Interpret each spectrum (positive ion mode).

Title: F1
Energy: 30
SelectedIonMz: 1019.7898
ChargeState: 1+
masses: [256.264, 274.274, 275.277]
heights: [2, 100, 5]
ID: Unknown. Observed at 719 s.

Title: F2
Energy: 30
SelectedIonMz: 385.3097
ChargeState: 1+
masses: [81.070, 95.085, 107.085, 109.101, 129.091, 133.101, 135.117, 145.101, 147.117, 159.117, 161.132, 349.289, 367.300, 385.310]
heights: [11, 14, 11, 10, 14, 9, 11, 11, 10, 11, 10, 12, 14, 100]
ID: Ion formula C26H41O2+; adduct and structure open. Likely class: Steroids and steroid derivatives. Observed at 726 s.
Assigned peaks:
m/z 385.310 C26H41O2+ precursor
m/z 367.300 C26H39O+ (H2O lost)
m/z 349.289 C26H37+ (2 H2O lost)
m/z 161.132 C12H17+
m/z 159.117 C12H15+
m/z 147.117 C11H15+
m/z 145.101 C11H13+
m/z 135.117 C10H15+
m/z 133.101 C10H13+
m/z 129.091 C7H13O2+
m/z 109.101 C8H13+
m/z 107.085 C8H11+
m/z 95.085 C7H11+
m/z 81.070 C6H9+

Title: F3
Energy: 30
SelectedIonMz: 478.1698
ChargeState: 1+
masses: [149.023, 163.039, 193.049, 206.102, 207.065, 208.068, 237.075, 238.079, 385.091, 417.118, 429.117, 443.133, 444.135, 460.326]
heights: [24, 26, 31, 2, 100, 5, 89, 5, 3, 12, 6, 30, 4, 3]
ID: Ion C23H28NO10+, likely [M+NH4]+ of C23H24O10; structure open. Observed at 732 s.
Assigned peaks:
m/z 443.133 C23H23O9+ (H2O + NH3 lost)
m/z 429.117 C22H21O9+ (CH7NO lost)
m/z 417.118 C21H21O9+ (C2H7NO lost)
m/z 237.075 C12H13O5+
m/z 207.065 C11H11O4+
m/z 193.049 C10H9O4+
m/z 163.039 C9H7O3+
m/z 149.023 C8H5O3+

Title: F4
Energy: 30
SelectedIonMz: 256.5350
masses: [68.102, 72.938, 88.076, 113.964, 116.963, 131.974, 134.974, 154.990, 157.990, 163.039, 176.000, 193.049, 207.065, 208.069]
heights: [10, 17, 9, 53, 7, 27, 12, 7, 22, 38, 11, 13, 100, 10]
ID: Unknown. Observed at 741 s.

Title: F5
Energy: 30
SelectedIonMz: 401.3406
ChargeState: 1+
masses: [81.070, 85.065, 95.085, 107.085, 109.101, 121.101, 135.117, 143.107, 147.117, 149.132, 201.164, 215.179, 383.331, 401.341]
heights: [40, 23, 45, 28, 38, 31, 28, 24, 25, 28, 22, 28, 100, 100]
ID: Level 3: related to the [M+H-H2O]+ ion of 24(S)-hydroxycholesterol, CC(C)C(O)CCC(C)C1CCC2C3CC=C4CC(O)CCC4(C)C3CCC12C, with +O (+15.9949 Da). Ion formula C27H45O2+. Probably an extra oxygen (hydroxylated or oxidized form); the site is not known. The scaffold is a hypothesis. Observed at 730 s.
Assigned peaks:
m/z 401.341 C27H45O2+ precursor
m/z 383.331 C27H43O+ (H2O lost)
m/z 215.179 C16H23+
m/z 201.164 C15H21+
m/z 149.132 C11H17+
m/z 147.117 C11H15+
m/z 143.107 C8H15O2+
m/z 135.117 C10H15+
m/z 121.101 C9H13+
m/z 109.101 C8H13+
m/z 107.085 C8H11+
m/z 95.085 C7H11+
m/z 85.065 C5H9O+
m/z 81.070 C6H9+

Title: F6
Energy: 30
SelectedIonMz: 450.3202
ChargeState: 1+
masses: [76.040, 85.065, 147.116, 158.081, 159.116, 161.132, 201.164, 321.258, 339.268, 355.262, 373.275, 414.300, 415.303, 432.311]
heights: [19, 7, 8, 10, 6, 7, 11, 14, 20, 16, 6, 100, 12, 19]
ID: Level 2: Glycoursodeoxycholic acid | C26H43NO5 | [M+H]+ | CC(CCC(=O)NCC(=O)O)C1CCC2C3C(O)CC4CC(O)CCC4(C)C3CCC12C The spectrum does not separate it from glycodeoxycholic acid (CC(CCC(=O)NCC(=O)O)C1CCC2C3CCC4CC(O)CCC4(C)C3CC(O)C12C). Observed at 736 s.
Assigned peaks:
m/z 432.311 C26H42NO4+ (H2O lost)
m/z 414.300 C26H40NO3+ (2 H2O lost)
m/z 339.268 C24H35O+
m/z 321.258 C24H33+
m/z 201.164 C15H21+
m/z 161.132 C12H17+
m/z 159.116 C12H15+
m/z 158.081 C7H12NO3+
m/z 147.116 C11H15+
m/z 85.065 C5H9O+
m/z 76.040 C2H6NO2+

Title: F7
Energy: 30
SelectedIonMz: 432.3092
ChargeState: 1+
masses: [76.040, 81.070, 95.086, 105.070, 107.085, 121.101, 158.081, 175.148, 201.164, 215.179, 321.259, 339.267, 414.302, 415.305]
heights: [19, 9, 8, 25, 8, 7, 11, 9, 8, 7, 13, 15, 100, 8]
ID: Ion formula C26H42NO4+; adduct and structure open. Likely class: Steroids and steroid derivatives. Observed at 737 s.
Assigned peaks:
m/z 414.302 C26H40NO3+ (H2O lost)
m/z 339.267 C24H35O+ (C2H7NO3 lost)
m/z 321.259 C24H33+
m/z 215.179 C16H23+
m/z 201.164 C15H21+
m/z 175.148 C13H19+
m/z 158.081 C7H12NO3+
m/z 121.101 C9H13+
m/z 107.085 C8H11+
m/z 105.070 C8H9+
m/z 95.086 C7H11+
m/z 81.070 C6H9+
m/z 76.040 C2H6NO2+

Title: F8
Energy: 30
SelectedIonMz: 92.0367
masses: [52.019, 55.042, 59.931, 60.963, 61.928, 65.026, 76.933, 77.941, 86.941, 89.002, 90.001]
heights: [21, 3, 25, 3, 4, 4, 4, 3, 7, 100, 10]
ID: Unassigned. Observed at 745 s.

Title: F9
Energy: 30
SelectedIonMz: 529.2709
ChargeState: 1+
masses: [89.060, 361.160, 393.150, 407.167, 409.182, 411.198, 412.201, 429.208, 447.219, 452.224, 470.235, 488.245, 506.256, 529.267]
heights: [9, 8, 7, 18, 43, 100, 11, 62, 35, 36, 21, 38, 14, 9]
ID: Unknown. Observed at 731 s.

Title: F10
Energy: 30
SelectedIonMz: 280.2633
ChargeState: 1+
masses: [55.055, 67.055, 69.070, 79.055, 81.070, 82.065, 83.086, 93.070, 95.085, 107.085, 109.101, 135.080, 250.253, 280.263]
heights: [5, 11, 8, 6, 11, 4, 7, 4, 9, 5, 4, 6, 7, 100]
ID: Ion formula C18H34NO+; adduct and structure open. Observed at 748 s.
Assigned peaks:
m/z 280.263 C18H34NO+ precursor
m/z 250.253 C17H32N+ (CH2O lost)
m/z 135.080 C9H11O+
m/z 109.101 C8H13+
m/z 107.085 C8H11+
m/z 95.085 C7H11+
m/z 93.070 C7H9+
m/z 83.086 C6H11+
m/z 82.065 C5H8N+
m/z 81.070 C6H9+
m/z 79.055 C6H7+
m/z 69.070 C5H9+
m/z 67.055 C5H7+
m/z 55.055 C4H7+

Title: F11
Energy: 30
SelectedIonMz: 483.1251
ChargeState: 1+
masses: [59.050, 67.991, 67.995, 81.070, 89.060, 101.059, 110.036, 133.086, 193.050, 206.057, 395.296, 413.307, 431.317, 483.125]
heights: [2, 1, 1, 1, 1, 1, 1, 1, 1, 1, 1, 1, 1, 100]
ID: Ion C23H24NaO10+, likely [M+Na]+ of C23H24O10; structure open. Another ion of the same compound would help confirm this. Observed at 732 s.
Assigned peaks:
m/z 483.125 C23H24NaO10+ precursor
m/z 206.057 C11H10O4+•
m/z 193.050 C10H9O4+
m/z 133.086 C6H13O3+
m/z 110.036 C6H6O2+•
m/z 101.059 C5H9O2+
m/z 89.060 C4H9O2+
m/z 81.070 C6H9+
m/z 59.050 C3H7O+

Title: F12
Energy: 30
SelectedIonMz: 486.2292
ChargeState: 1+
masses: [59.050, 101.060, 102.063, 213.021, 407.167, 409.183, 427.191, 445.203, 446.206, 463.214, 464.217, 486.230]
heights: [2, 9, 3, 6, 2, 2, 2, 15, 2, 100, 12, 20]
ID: Not annotated. Observed at 752 s.

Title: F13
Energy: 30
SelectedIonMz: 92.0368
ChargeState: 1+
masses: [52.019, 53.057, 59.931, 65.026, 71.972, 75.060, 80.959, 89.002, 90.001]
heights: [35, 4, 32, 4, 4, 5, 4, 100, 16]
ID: Unknown. Observed at 729 s.

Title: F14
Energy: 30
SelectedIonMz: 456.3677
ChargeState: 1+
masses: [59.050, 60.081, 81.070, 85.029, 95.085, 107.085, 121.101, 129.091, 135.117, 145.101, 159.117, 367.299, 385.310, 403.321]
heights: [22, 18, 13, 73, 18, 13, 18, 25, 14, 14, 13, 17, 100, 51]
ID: Fragments are those of a acylcarnitine. Mass fits CAR 19:1;O, C26H49NO5, as [M+H]+. Observed at 726 s.
Assigned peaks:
m/z 403.321 C26H43O3+ (2 H2O + NH3 lost)
m/z 385.310 C26H41O2+ (H9NO3 lost)
m/z 367.299 C26H39O+ (H11NO4 lost)
m/z 159.117 C12H15+
m/z 145.101 C11H13+
m/z 135.117 C10H15+
m/z 129.091 C7H13O2+
m/z 121.101 C9H13+
m/z 107.085 C8H11+
m/z 95.085 C7H11+
m/z 85.029 C4H5O2+
m/z 81.070 C6H9+
m/z 60.081 C3H10N+
m/z 59.050 C3H7O+

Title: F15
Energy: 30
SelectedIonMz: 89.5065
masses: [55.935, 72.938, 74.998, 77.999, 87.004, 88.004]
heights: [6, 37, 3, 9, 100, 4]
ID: Unassigned. Observed at 735 s.

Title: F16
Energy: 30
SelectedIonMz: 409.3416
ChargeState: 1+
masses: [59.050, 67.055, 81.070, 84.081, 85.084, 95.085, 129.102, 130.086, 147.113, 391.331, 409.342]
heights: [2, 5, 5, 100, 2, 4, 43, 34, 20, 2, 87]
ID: C24H44N2O3, seen as [M+H]+: FA 18:2 amide of lysine. Double-bond position and branching are not determined. Observed at 756 s.
Assigned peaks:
m/z 409.342 C24H45N2O3+ precursor
m/z 391.331 C24H43N2O2+ (H2O lost)
m/z 147.113 C6H15N2O2+
m/z 130.086 C6H12NO2+
m/z 129.102 C6H13N2O+
m/z 95.085 C7H11+
m/z 84.081 C5H10N+
m/z 81.070 C6H9+
m/z 67.055 C5H7+

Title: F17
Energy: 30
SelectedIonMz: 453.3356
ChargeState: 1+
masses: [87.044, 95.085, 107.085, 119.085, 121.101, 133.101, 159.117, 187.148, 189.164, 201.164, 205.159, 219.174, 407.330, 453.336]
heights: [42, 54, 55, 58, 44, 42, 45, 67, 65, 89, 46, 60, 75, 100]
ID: Ion formula C30H45O3+; adduct and structure open. Likely class: Prenol lipids. Observed at 745 s.
Assigned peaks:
m/z 453.336 C30H45O3+ precursor
m/z 407.330 C29H43O+ (CH2O2 lost)
m/z 219.174 C15H23O+
m/z 205.159 C14H21O+
m/z 201.164 C15H21+
m/z 189.164 C14H21+
m/z 187.148 C14H19+
m/z 159.117 C12H15+
m/z 133.101 C10H13+
m/z 121.101 C9H13+
m/z 119.085 C9H11+
m/z 107.085 C8H11+
m/z 95.085 C7H11+
m/z 87.044 C4H7O2+

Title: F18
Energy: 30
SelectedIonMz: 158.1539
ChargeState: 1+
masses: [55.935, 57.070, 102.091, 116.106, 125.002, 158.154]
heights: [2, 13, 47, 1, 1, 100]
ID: Ion C9H20NO+, likely [M+H]+ of C9H19NO; structure open. Observed at 718 s.
Assigned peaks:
m/z 158.154 C9H20NO+ precursor
m/z 102.091 C5H12NO+ (C4H8 lost)
m/z 57.070 C4H9+

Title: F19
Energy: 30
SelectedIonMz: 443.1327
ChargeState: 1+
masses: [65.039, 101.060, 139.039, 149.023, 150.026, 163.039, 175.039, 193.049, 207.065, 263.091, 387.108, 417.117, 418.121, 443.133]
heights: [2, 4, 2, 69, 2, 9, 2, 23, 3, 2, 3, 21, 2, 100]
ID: Ion formula C23H23O9+; adduct and structure open. Another ion of the same compound would help confirm this. Observed at 733 s.
Assigned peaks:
m/z 443.133 C23H23O9+ precursor
m/z 417.117 C21H21O9+ (C2H2 lost)
m/z 193.049 C10H9O4+
m/z 163.039 C9H7O3+
m/z 149.023 C8H5O3+
m/z 101.060 C5H9O2+

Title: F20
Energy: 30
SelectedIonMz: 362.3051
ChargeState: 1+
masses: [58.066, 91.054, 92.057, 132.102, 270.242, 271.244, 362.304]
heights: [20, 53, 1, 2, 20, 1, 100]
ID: Ion formula C23H40NO2+; adduct and structure open. Likely class: Benzene and substituted derivatives. Observed at 717 s.
Assigned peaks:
m/z 362.304 C23H40NO2+ precursor
m/z 270.242 C16H32NO2+ (C7H8 lost)
m/z 91.054 C7H7+
m/z 58.066 C3H8N+

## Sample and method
Mass spectrometer: Thermo Scientific Q Exactive Plus
